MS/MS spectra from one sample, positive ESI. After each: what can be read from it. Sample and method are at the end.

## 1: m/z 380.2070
345.1701 100 C20H25O5+ loss of H2O + NH3
363.1806 98 C20H27O6+ loss of NH3
317.1750 47 C19H25O4+ loss of CH5NO2
299.1642 41 C19H23O3+ loss of CH7NO3
327.1594 35 C20H23O4+ loss of 2 H2O + NH3
363.1428 27
380.2108 23 C20H30NO6+ (precursor)
285.1489 23 C18H21O3+ loss of C2H9NO3
271.1696 21 C18H23O2+ loss of C2H7NO4
303.1592 20 C18H23O4+ loss of C2H7NO2
345.1328 18
257.1539 17 C17H21O2+ loss of C3H9NO4
317.1384 17 C18H21O5+ loss of C2H9NO
313.1440 16 C19H21O4+ loss of CH9NO2
331.1544 15 C19H23O5+ loss of CH7NO
267.1382 12 C18H19O2+ loss of C2H11NO4
239.1433 11 C17H19O+ loss of C3H11NO5
253.1590 11 C18H21O+ loss of C2H9NO5
281.1540 11 C19H21O2+ loss of CH9NO4
243.1381 11 C16H19O2+ loss of C4H11NO4
285.1128 10 C17H17O4+ loss of C3H13NO2
157.1010 10 C12H13+
215.1076 10 C14H15O2+ loss of C6H15NO4
271.1334 9 C17H19O3+ loss of C3H11NO3
229.1228 9 C15H17O2+ loss of C5H13NO4
171.1172 9 C13H15+
173.0961 9 C12H13O+
197.1332 9 C15H17+ loss of C5H13NO6
303.1234 9 C17H19O5+ loss of C3H11NO
257.1176 8
299.1288 8 C18H19O4+ loss of C2H11NO2
211.1487 8 C16H19+ loss of C4H11NO6
331.1174 8
145.1012 8 C11H13+
159.1171 8 C12H15+
213.1281 8 C15H17O+ loss of C5H13NO5
Interpretation: C20H30NO6+; most likely C20H26O6 as [M+NH4]+. No structure assigned. It comes off at 429 s.

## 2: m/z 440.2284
405.1909 100 C22H29O7+ loss of H2O + NH3
387.1806 58 C22H27O6+ loss of 2 H2O + NH3
345.1700 57 C20H25O5+ loss of C2H9NO3
423.2098 56
391.1790 52
327.1594 51 C20H23O4+ loss of C2H11NO4
359.1856 51 C21H27O5+ loss of CH7NO3
115.0755 46 C6H11O2+
373.1653 41 C21H25O6+ loss of CH9NO2
405.1517 41
377.1587 35
377.1972 35 C21H29O6+ loss of CH5NO2
299.1642 32 C19H23O3+ loss of C3H11NO5
341.1748 31 C21H25O4+ loss of CH9NO4
285.1489 30
423.1604 29
363.1806 28 C20H27O6+ loss of C2H7NO2
345.1329 27 C19H21O6+ loss of C3H13NO2
355.1544 27 C21H23O5+ loss of CH11NO3
229.1223 26 C15H17O2+
313.1439 26 C19H21O4+ loss of C3H13NO4
331.1540 25 C19H23O5+ loss of C3H11NO3
313.1805 25 C20H25O3+ loss of C2H9NO5
359.1480 25
271.1333 24
317.1752 24 C19H25O4+ loss of C3H9NO4
267.1382 23
317.1387 23
243.1379 22 C16H19O2+ loss of C6H15NO6
281.1535 21 C19H21O2+ loss of C3H13NO6
363.1438 21 C19H23O7+ loss of C3H11NO
171.1170 21 C13H15+
373.1264 20
107.0857 20 C8H11+
133.1013 19 C10H13+
97.0649 19 C6H9O+
Interpretation: C22H34NO8+; most likely C22H30O8 as [M+NH4]+. No structure assigned. It comes off at 431 s.

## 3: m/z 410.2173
375.1807 100 C21H27O6+ loss of H2O + NH3
393.1918 76 C21H29O7+ loss of NH3
329.1753 56 C20H25O4+ loss of CH7NO3
315.1595 53 C19H23O4+ loss of C2H9NO3
357.1698 48 C21H25O5+ loss of 2 H2O + NH3
361.1653 44 C20H25O6+ loss of CH7NO
347.1859 42 C20H27O5+ loss of CH5NO2
393.1526 41
343.1546 40 C20H23O5+ loss of CH9NO2
375.1420 37
297.1488 33 C19H21O3+ loss of C2H11NO4
269.1538 32 C18H21O2+ loss of C3H11NO5
333.1700 29 C19H25O5+ loss of C2H7NO2
347.1485 28 C19H23O6+ loss of C2H9NO
315.1228 26 C18H19O5+ loss of C3H13NO2
311.1642 23 C20H23O3+ loss of CH9NO4
301.1438 23 C18H21O4+ loss of C3H11NO3
361.1274 22
255.1382 22
283.1330 21 C18H19O3+ loss of C3H13NO4
329.1384 21 C19H21O5+ loss of C2H11NO2
241.1228 21
287.1281 21
287.1644 20 C18H23O3+ loss of C3H9NO4
283.1695 20 C19H23O2+ loss of C2H9NO5
227.1076 19
273.1488 17 C17H21O3+ loss of C4H11NO4
325.1438 17 C20H21O4+ loss of CH11NO3
171.1164 17 C13H15+
333.1333 17 C18H21O6+ loss of C3H11NO
227.1428 16 C16H19O+ loss of C5H13NO6
229.1222 15 C15H17O2+ loss of C6H15NO5
301.1797 15 C19H25O3+ loss of C2H7NO4
259.1325 15 C16H19O3+ loss of C5H13NO4
145.1016 15 C11H13+
107.0856 14 C8H11+
Interpretation: C21H32NO7+; most likely C21H28O7 as [M+NH4]+. No structure assigned. It comes off at 432 s.

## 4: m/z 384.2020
349.1646 100 C19H25O6+ loss of H2O + NH3
367.1754 77 C19H27O7+ loss of NH3
335.1494 58 C18H23O6+ loss of CH7NO
321.1700 56 C18H25O5+ loss of CH5NO2
289.1436 55 C17H21O4+ loss of C2H9NO3
303.1594 46 C18H23O4+ loss of CH7NO3
317.1388 45 C18H21O5+ loss of CH9NO2
331.1541 43 C19H23O5+ loss of 2 H2O + NH3
307.1542 43 C17H23O5+ loss of C2H7NO2
271.1330 35 C17H19O3+ loss of C2H11NO4
243.1383 34 C16H19O2+ loss of C3H11NO5
349.2017 30
261.1487 29 C16H21O3+ loss of C3H9NO4
275.1279 27 C16H19O4+ loss of C3H11NO3
229.1227 26
367.1363 24
247.1333 24 C15H19O3+ loss of C4H11NO4
331.1907 23
257.1180 22 C16H17O3+ loss of C3H13NO4
201.1277 20 C14H17O+ loss of C5H13NO6
215.1075 20
321.1327 19 C17H21O6+ loss of C2H9NO
299.1281 19 C18H19O4+ loss of CH11NO3
187.1118 18 C13H15O+ loss of C6H15NO6
285.1488 18 C18H21O3+ loss of CH9NO4
257.1540 17 C17H21O2+ loss of C2H9NO5
215.1428 17 C15H19O+ loss of C4H11NO6
303.1957 16
173.0964 16 C12H13O+
293.1389 16 C16H21O5+ loss of C3H9NO2
289.1077 16 C16H17O5+ loss of C3H13NO2
307.1176 16 C16H19O6+ loss of C3H11NO
349.1276 16
157.1017 15 C12H13+
159.1170 15 C12H15+
145.1014 15 C11H13+
Interpretation: C19H30NO7+; most likely C19H26O7 as [M+NH4]+. No structure assigned. It comes off at 430 s.

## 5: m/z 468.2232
433.1853 100 C23H29O8+ loss of H2O + NH3
433.2290 83
111.0442 64 C6H7O2+
451.1974 59 C23H31O9+ loss of NH3
401.1560 55
405.1915 52 C22H29O7+ loss of CH5NO2
355.1542 50 C21H23O5+ loss of C2H11NO4
415.2217 49 C20H33NO8+•
419.1693 49 C22H27O8+ loss of CH7NO
373.1653 49 C21H25O6+ loss of C2H9NO3
247.1456 48
415.1650 45
245.1386 44 C12H21O5+
246.1422 42
387.1788 40
327.1595 39 C20H23O4+ loss of C3H11NO5
391.1763 34 C21H27O7+ loss of C2H7NO2
341.1755 32 C21H25O4+ loss of C2H9NO5
355.1919 31
109.0649 30 C7H9O+
345.1697 30 C20H25O5+ loss of C3H9NO4
369.2085 30
295.1336 29
341.1383 29 C20H21O5+ loss of C3H13NO4
331.1546 29 C19H23O5+ loss of C4H11NO4
387.2252 29
83.0494 29 C5H7O+
337.1432 28 C21H21O4+ loss of C2H13NO5
107.0858 28 C8H11+
359.1487 28 C20H23O6+ loss of C3H11NO3
383.1450 27
313.1438 27
187.0964 26 C9H15O4+
173.0961 25 C12H13O+
401.1992 25
285.1487 24 C18H21O3+ loss of C5H13NO6
Interpretation: Ion formula C23H34NO9+; adduct and structure open. It comes off at 428 s.

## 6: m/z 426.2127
391.1752 100 C21H27O7+ loss of H2O + NH3
377.1601 68 C20H25O7+ loss of CH7NO
359.1491 62 C20H23O6+ loss of CH9NO2
331.1543 60 C19H23O5+ loss of C2H9NO3
409.1882 58
345.1698 55 C20H25O5+ loss of CH7NO3
363.1808 45 C20H27O6+ loss of CH5NO2
313.1436 44 C19H21O4+ loss of C2H11NO4
373.1647 43 C21H25O6+ loss of 2 H2O + NH3
285.1487 28 C18H21O3+ loss of C3H11NO5
271.1330 28
391.2148 27
349.1650 27 C19H25O6+ loss of C2H7NO2
327.1594 26 C20H23O4+ loss of CH9NO4
299.1644 25 C19H23O3+ loss of C2H9NO5
341.1385 25 C20H21O5+ loss of CH11NO3
303.1594 23 C18H23O4+ loss of C3H9NO4
299.1279 22 C18H19O4+ loss of C3H13NO4
229.1228 22 C15H17O2+ loss of C6H15NO6
267.1383 21 C18H19O2+ loss of C3H13NO6
257.1537 20 C17H21O2+ loss of C4H11NO6
373.2024 20
109.0649 19 C7H9O+
317.1384 18 C18H21O5+ loss of C3H11NO3
253.1239 18
289.1439 18 C17H21O4+ loss of C4H11NO4
317.1746 17 C19H25O4+ loss of C2H7NO4
363.1425 17
243.1383 17 C16H19O2+ loss of C5H13NO6
107.0855 17 C8H11+
137.0600 17 C8H9O2+
295.1329 17 C19H19O3+ loss of C2H13NO5
225.1285 17 C16H17O+
215.1068 17 C14H15O2+
303.1229 16
171.1167 16 C13H15+
Interpretation: C21H32NO8+; most likely C21H28O8 as [M+NH4]+. No structure assigned. It comes off at 428 s.

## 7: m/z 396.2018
361.1647 100 C20H25O6+ loss of H2O + NH3
379.1752 93 C20H27O7+ loss of NH3
333.1699 62 C19H25O5+ loss of CH5NO2
315.1590 58 C19H23O4+ loss of CH7NO3
301.1438 48 C18H21O4+ loss of C2H9NO3
347.1491 45 C19H23O6+ loss of CH7NO
343.1538 43 C20H23O5+ loss of 2 H2O + NH3
329.1387 34 C19H21O5+ loss of CH9NO2
361.2024 33
319.1543 31 C18H23O5+ loss of C2H7NO2
273.1488 30 C17H21O3+ loss of C3H9NO4
283.1332 28 C18H19O3+ loss of C2H11NO4
343.1912 28
255.1382 26 C17H19O2+ loss of C3H11NO5
269.1537 25 C18H21O2+ loss of C2H9NO5
287.1644 23 C18H23O3+ loss of C2H7NO4
297.1489 22 C19H21O3+ loss of CH9NO4
241.1229 22
315.1959 22
379.1365 19
287.1281 19 C17H19O4+ loss of C3H11NO3
396.2045 19 C20H30NO7+ (precursor)
145.1012 18 C11H13+
213.1276 17 C15H17O+ loss of C5H13NO6
171.1171 17 C13H15+
379.2136 17
259.1334 17 C16H19O3+ loss of C4H11NO4
173.0963 16 C12H13O+
227.1073 16
329.1754 16
157.1013 15 C12H13+
215.1431 15 C15H19O+ loss of C5H11NO6
361.1270 15
269.1176 15 C17H17O3+ loss of C3H13NO4
301.1797 15 C19H25O3+ loss of CH5NO4
227.1429 14 C16H19O+ loss of C4H11NO6
Interpretation: C20H30NO7+; most likely C20H26O7 as [M+NH4]+. No structure assigned. It comes off at 429 s.

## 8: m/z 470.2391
150.0915 100 C9H12NO+
435.2091 49
403.1809 42
357.1699 39 C21H25O5+ loss of C2H11NO4
417.1911 35 C23H29O7+ loss of 2 H2O + NH3
421.1956 33
375.1825 30
385.1648 30 C22H25O6+ loss of CH11NO3
389.2003 29
435.1590 28
123.0805 27 C8H11O+
343.1544 26 C20H23O5+ loss of C3H13NO4
371.1856 24 C22H27O5+ loss of CH9NO4
329.1753 24 C20H25O4+ loss of C3H11NO5
325.1433 23 C20H21O4+ loss of C3H15NO5
149.0964 23 C10H13O+
361.1650 22 C20H25O6+ loss of C3H11NO3
339.1593 22 C21H23O4+ loss of C2H13NO5
407.1609 22
407.2161 22
421.1461 22
297.1483 21
389.1522 21
403.1367 21
315.1593 21
375.1390 21
107.0858 20 C8H11+
241.1241 20
135.0806 20 C9H11O+
109.0648 20 C7H9O+
311.1643 20 C20H23O3+ loss of C3H13NO6
453.1641 20
163.1124 19 C11H15O+
189.0910 19 C12H13O2+
161.0966 19 C11H13O+
329.1383 18
Interpretation: Ion formula C23H36NO9+; adduct and structure open. It comes off at 431 s.

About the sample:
Source given for the study: Ocean Environmental Samples
Instrument: Q Exactive
This injection: method: Q Exactive
Project: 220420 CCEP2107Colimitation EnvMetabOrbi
